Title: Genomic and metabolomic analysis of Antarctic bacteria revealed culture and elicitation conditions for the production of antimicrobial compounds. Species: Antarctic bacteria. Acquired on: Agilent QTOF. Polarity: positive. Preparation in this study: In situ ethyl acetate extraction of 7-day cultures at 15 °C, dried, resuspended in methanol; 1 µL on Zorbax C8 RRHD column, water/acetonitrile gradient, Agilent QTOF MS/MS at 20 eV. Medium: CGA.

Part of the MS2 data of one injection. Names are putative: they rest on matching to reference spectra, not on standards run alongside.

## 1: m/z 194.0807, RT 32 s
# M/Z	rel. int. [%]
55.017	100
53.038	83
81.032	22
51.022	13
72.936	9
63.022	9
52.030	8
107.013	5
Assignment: Ion formula C10H12NO3+; adduct and structure open. Confidence 1.00.
Assigned peaks: 51.022 = C4H3+; 53.038 = C4H5+; 55.017 = C3H3O+; 63.022 = C5H3+; 81.032 = C5H5O+

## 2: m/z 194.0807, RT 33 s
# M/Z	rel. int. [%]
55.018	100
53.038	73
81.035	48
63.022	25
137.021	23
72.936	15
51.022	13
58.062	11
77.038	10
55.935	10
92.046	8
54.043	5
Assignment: Ion formula C10H12NO3+; adduct and structure open. Confidence 1.00.
Assigned peaks: 51.022 = C4H3+; 53.038 = C4H5+; 55.018 = C3H3O+; 63.022 = C5H3+; 77.038 = C6H5+; 81.035 = C5H5O+

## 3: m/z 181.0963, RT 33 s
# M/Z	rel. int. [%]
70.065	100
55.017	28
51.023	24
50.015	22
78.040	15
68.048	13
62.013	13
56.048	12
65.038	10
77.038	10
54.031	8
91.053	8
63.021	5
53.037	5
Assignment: Ion formula C9H13N2O2+; adduct and structure open. Confidence 1.00.
Assigned peaks: 51.023 = C4H3+; 55.017 = C3H3O+; 56.048 = C3H6N+; 63.021 = C5H3+; 65.038 = C5H5+; 68.048 = C4H6N+; 70.065 = C4H8N+; 77.038 = C6H5+; 91.053 = C7H7+ (loss of C2H6N2O2)

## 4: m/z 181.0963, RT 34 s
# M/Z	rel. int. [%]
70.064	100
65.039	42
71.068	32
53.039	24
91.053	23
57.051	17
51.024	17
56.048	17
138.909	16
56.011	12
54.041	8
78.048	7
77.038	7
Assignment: Ion formula C9H13N2O2+; adduct and structure open. Confidence 1.00.
Assigned peaks: 51.024 = C4H3+; 53.039 = C4H5+; 56.011 = C2H2NO+; 56.048 = C3H6N+; 65.039 = C5H5+; 70.064 = C4H8N+; 77.038 = C6H5+; 91.053 = C7H7+ (loss of C2H6N2O2)

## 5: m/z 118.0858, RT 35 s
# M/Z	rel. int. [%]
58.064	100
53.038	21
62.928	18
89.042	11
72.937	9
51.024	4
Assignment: Ion formula C5H12NO2+; adduct and structure open. Confidence 0.92.
Assigned peaks: 51.024 = C4H3+ (loss of CH9NO2); 53.038 = C4H5+ (loss of CH7NO2); 58.064 = C3H8N+ (loss of C2H4O2)

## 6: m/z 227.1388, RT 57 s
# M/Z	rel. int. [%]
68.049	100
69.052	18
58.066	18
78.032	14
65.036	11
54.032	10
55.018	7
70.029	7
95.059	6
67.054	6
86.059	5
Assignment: Likely formula C11H18N2O3 ([M+H]+, ion C11H19N2O3+). Class: Carboxylic acids and derivatives. Confidence 0.94.
Assigned peaks: 54.032 = C3H4N+; 55.018 = C3H3O+; 58.066 = C3H8N+; 67.054 = C5H7+; 68.049 = C4H6N+; 70.029 = C3H4NO+; 86.059 = C4H8NO+; 95.059 = C5H7N2+
Candidates for C11H18N2O3 [M+H]+, with the chance of each: 0.08 cyclo(L-Leu-L-4-Hyp), CC(C)CC1NC(=O)C2CC(O)CN2C1=O; 0.04 CC(C)CC1NC(=O)C2C(O)CCN2C1=O; 0.88 not listed

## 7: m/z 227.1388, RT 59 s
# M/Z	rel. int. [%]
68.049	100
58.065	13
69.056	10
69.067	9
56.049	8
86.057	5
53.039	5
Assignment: Likely formula C11H18N2O3 ([M+H]+, ion C11H19N2O3+). Confidence 0.97.
Assigned peaks: 53.039 = C4H5+; 56.049 = C3H6N+; 58.065 = C3H8N+; 68.049 = C4H6N+
Candidates for C11H18N2O3 [M+H]+, with the chance of each: 0.10 CC(C)CC1NC(=O)C2C(O)CCN2C1=O; 0.09 cyclo(L-Leu-L-4-Hyp), CC(C)CC1NC(=O)C2CC(O)CN2C1=O; 0.06 CCC(C)C1NC(=O)C2C(O)CCN2C1=O; 0.04 CCC(C)C1NC(=O)C2CC(O)CN2C1=O; 0.71 not listed

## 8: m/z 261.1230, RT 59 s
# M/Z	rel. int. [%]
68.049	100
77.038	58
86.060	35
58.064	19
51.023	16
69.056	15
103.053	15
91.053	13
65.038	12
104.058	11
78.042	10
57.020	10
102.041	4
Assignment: Likely formula C14H16N2O3 ([M+H]+, ion C14H17N2O3+). Class: Carboxylic acids and derivatives. Confidence 0.99.
Assigned peaks: 51.023 = C4H3+; 58.064 = C3H8N+; 65.038 = C5H5+; 68.049 = C4H6N+; 77.038 = C6H5+; 86.060 = C4H8NO+; 91.053 = C7H7+; 103.053 = C8H7+
Candidates for C14H16N2O3 [M+H]+, with the chance of each: 0.34 cyclo(Phe-4-Hyp), O=C1C(Cc2ccccc2)N=C(O)C2CC(O)CN12; 0.07 cyclo(-L-Phe-D-6-Hyp), O=C1C(Cc2ccccc2)N=C(O)C2(O)CCCN12; 0.06 CC12CCC(=O)N1C(Cc1ccccc1)C(=O)N2O; 0.05 O=C1NC(Cc2ccccc2)C(=O)N2CCC(O)C12; 0.48 not listed

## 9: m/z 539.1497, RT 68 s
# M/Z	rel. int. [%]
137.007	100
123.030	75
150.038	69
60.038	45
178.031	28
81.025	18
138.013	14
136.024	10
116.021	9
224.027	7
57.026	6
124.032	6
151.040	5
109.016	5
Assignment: No confident match or formula.

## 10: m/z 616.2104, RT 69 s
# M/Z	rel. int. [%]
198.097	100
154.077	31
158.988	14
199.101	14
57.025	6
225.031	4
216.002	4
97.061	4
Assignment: Unknown.

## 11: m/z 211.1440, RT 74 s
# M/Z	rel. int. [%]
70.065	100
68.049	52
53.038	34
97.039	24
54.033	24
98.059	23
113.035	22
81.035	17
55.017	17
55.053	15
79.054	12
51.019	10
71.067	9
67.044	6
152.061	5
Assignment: Likely formula C11H18N2O2 ([M+H]+, ion C11H19N2O2+). Class: Carboxylic acids and derivatives. Confidence 0.97.
Assigned peaks: 53.038 = C4H5+; 54.033 = C3H4N+; 55.017 = C3H3O+; 55.053 = C4H7+; 68.049 = C4H6N+; 70.065 = C4H8N+; 79.054 = C6H7+; 81.035 = C5H5O+; 97.039 = C4H5N2O+; 98.059 = C5H8NO+; 113.035 = C4H5N2O2+ (loss of C7H14)

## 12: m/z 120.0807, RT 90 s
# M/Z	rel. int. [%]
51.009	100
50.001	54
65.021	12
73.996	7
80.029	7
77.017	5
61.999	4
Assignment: Ion formula C8H10N+; adduct and structure open. Confidence 0.99.
Assigned peaks: 50.001 = C3N+ (loss of C5H10)

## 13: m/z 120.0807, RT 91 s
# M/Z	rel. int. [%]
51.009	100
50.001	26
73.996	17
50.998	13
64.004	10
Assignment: Ion formula C8H10N+; adduct and structure open. Confidence 0.99.
Assigned peaks: 50.001 = C3N+ (loss of C5H10)

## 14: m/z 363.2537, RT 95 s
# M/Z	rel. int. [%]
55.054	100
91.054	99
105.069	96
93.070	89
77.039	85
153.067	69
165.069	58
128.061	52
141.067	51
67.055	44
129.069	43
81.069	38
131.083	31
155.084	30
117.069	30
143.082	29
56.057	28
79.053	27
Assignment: Likely formula C22H34O4 ([M+H]+, ion C22H35O4+). Confidence 0.90.
Assigned peaks: 55.054 = C4H7+; 67.055 = C5H7+; 77.039 = C6H5+; 79.053 = C6H7+; 81.069 = C6H9+; 91.054 = C7H7+; 93.070 = C7H9+; 105.069 = C8H9+; 117.069 = C9H9+; 129.069 = C10H9+; 155.084 = C12H11+; 165.069 = C13H9+

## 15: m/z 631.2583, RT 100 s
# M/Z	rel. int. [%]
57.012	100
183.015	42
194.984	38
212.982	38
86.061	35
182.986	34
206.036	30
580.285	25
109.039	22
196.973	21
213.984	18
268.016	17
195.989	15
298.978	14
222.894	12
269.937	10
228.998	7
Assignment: Unknown.

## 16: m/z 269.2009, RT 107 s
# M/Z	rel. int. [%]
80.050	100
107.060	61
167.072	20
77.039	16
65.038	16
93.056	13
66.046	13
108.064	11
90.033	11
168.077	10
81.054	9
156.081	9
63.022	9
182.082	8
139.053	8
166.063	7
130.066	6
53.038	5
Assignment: C18H24N2, [M+H]+: 6PPD or an isomer (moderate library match). CC(C)CC(C)Nc1ccc(Nc2ccccc2)cc1.
Assigned peaks: 53.038 = C4H5+; 65.038 = C5H5+; 80.050 = C5H6N+; 107.060 = C6H7N2+; 139.053 = C11H7+

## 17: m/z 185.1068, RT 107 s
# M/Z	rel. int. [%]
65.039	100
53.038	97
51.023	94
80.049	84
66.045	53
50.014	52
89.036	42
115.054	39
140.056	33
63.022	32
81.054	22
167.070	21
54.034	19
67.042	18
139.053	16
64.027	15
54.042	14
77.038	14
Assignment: Likely formula C12H12N2 ([M+H]+, ion C12H13N2+). Confidence 0.96.
Assigned peaks: 51.023 = C4H3+; 53.038 = C4H5+; 54.034 = C3H4N+; 63.022 = C5H3+; 65.039 = C5H5+; 77.038 = C6H5+; 80.049 = C5H6N+; 115.054 = C9H7+ (loss of C3H6N2); 139.053 = C11H7+ (loss of CH6N2)

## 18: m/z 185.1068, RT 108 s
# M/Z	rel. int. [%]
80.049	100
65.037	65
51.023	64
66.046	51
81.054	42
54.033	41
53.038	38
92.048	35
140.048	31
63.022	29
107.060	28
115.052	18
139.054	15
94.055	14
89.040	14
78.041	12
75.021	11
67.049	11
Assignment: Likely formula C12H12N2 ([M+H]+, ion C12H13N2+). Confidence 0.96.
Assigned peaks: 51.023 = C4H3+; 53.038 = C4H5+; 54.033 = C3H4N+; 63.022 = C5H3+; 65.037 = C5H5+; 80.049 = C5H6N+; 92.048 = C6H6N+ (loss of C6H7N); 107.060 = C6H7N2+ (loss of C6H6); 139.054 = C11H7+ (loss of CH6N2); 140.048 = C10H6N+ (loss of C2H7N)

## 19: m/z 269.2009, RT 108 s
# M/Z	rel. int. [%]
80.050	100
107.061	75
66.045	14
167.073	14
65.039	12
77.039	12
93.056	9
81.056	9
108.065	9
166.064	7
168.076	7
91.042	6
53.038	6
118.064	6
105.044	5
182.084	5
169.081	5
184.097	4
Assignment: [M+H]+ of C18H24N2. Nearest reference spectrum 6PPD, CC(C)CC(C)Nc1ccc(Nc2ccccc2)cc1; the fit is partial, so an isomer is as likely.
Assigned peaks: 53.038 = C4H5+; 65.039 = C5H5+; 80.050 = C5H6N+; 107.061 = C6H7N2+

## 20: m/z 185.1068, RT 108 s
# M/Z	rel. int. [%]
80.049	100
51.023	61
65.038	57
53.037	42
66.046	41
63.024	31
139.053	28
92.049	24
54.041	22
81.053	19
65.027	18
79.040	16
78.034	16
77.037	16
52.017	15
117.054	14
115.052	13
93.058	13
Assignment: Likely formula C12H12N2 ([M+H]+, ion C12H13N2+). Confidence 0.97.
Assigned peaks: 51.023 = C4H3+; 52.017 = C3H2N+; 53.037 = C4H5+; 63.024 = C5H3+; 65.038 = C5H5+; 77.037 = C6H5+; 78.034 = C5H4N+; 80.049 = C5H6N+; 92.049 = C6H6N+ (loss of C6H7N); 139.053 = C11H7+ (loss of CH6N2)

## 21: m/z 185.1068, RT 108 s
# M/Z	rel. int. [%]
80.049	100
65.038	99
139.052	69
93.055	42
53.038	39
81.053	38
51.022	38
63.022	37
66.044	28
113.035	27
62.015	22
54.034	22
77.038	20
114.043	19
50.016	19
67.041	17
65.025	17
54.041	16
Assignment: Likely formula C12H12N2 ([M+H]+, ion C12H13N2+). Confidence 0.95.
Assigned peaks: 51.022 = C4H3+; 53.038 = C4H5+; 54.034 = C3H4N+; 63.022 = C5H3+; 65.038 = C5H5+; 77.038 = C6H5+; 80.049 = C5H6N+
Candidates for C12H12N2 [M+H]+, with the chance of each: 0.08 N-Phenyl-1,4-benzenediamine, Nc1ccc(Nc2ccccc2)cc1; 0.08 2-N-phenylbenzene-1,2-diamine, Nc1ccccc1Nc1ccccc1; 0.84 not listed

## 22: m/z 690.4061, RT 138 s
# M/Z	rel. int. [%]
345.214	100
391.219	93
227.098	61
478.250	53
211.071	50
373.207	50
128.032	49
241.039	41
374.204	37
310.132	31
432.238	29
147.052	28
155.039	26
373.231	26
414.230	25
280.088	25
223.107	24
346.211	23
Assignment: Not annotated.

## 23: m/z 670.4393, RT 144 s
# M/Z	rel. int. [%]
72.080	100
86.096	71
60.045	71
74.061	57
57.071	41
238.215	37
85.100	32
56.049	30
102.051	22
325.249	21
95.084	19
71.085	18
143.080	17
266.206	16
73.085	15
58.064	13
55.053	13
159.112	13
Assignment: Likely formula C33H59N5O9 ([M+H]+, ion C33H60N5O9+). Class: Peptidomimetics. Confidence 0.93.
Assigned peaks: 55.053 = C4H7+; 56.049 = C3H6N+; 57.071 = C4H9+; 58.064 = C3H8N+; 60.045 = C2H6NO+; 71.085 = C5H11+; 72.080 = C4H10N+; 74.061 = C3H8NO+; 85.100 = C6H13+; 86.096 = C5H12N+; 95.084 = C7H11+; 159.112 = C7H15N2O2+; 238.215 = C15H28NO+; 266.206 = C11H28N3O4+
Candidates for C33H59N5O9 [M+H]+, with the chance of each: 0.37 Stephensiolide I, CCCCCCCCCCCC(=O)NC1C(=O)NC(CO)C(=O)NC(CO)C(=O)NC(C(C)C)C(=O)NC(C(C)CC)C(=O)OC1C; 0.63 not listed

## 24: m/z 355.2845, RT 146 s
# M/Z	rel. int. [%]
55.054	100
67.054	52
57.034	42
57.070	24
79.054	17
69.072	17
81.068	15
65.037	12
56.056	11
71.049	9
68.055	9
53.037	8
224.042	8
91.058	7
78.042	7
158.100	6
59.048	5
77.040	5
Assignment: Ion formula C21H39O4+; adduct and structure open. Confidence 1.00.
Assigned peaks: 53.037 = C4H5+; 55.054 = C4H7+; 57.034 = C3H5O+; 57.070 = C4H9+; 59.048 = C3H7O+; 67.054 = C5H7+; 71.049 = C4H7O+; 79.054 = C6H7+; 81.068 = C6H9+

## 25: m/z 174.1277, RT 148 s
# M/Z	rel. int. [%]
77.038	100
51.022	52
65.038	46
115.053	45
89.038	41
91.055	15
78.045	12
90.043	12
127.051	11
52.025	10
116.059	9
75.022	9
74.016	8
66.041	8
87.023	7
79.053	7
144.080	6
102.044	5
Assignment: Ion formula C12H16N+; adduct and structure open. Confidence 1.00.
Assigned peaks: 51.022 = C4H3+; 65.038 = C5H5+; 77.038 = C6H5+ (loss of C6H11N); 79.053 = C6H7+ (loss of C6H9N); 89.038 = C7H5+ (loss of C5H11N); 91.055 = C7H7+ (loss of C5H9N); 115.053 = C9H7+ (loss of C3H9N); 144.080 = C10H10N+ (loss of C2H6)

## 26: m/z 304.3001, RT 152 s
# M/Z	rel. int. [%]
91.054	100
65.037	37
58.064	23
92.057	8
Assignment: Benzododecinium, CCCCCCCCCCCC[N+](C)(C)Cc1ccccc1 or a close isomer (C21H38N, [M]+). Class: Benzene and substituted derivatives. Confidence 0.90.
Assigned peaks: 58.064 = C3H8N+; 65.037 = C5H5+; 91.054 = C7H7+
Candidates for C21H38N [M]+, with the chance of each: 0.90 Benzododecinium, CCCCCCCCCCCC[N+](C)(C)Cc1ccccc1; 0.10 not listed

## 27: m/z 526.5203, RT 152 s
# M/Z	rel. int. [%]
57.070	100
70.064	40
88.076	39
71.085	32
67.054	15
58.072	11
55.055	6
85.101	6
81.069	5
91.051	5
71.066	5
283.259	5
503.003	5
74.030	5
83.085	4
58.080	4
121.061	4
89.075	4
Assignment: Ion formula C33H68NO3+; adduct and structure open. Confidence 0.96.
Assigned peaks: 55.055 = C4H7+; 57.070 = C4H9+; 67.054 = C5H7+; 71.085 = C5H11+; 81.069 = C6H9+; 83.085 = C6H11+; 85.101 = C6H13+

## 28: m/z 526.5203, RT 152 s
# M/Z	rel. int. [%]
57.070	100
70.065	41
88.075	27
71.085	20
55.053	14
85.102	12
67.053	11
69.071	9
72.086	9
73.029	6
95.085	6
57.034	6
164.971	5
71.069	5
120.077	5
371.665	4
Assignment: Ion formula C33H68NO3+; adduct and structure open. Confidence 0.96.
Assigned peaks: 55.053 = C4H7+; 57.034 = C3H5O+; 57.070 = C4H9+; 67.053 = C5H7+; 69.071 = C5H9+; 71.085 = C5H11+; 73.029 = C3H5O2+; 85.102 = C6H13+; 95.085 = C7H11+

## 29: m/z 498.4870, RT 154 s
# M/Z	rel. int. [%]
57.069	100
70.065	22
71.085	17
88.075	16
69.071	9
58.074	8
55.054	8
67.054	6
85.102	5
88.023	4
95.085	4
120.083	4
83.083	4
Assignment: Ion formula C31H64NO3+; adduct and structure open. Confidence 0.93.
Assigned peaks: 55.054 = C4H7+; 57.069 = C4H9+; 67.054 = C5H7+; 69.071 = C5H9+; 71.085 = C5H11+; 85.102 = C6H13+; 95.085 = C7H11+
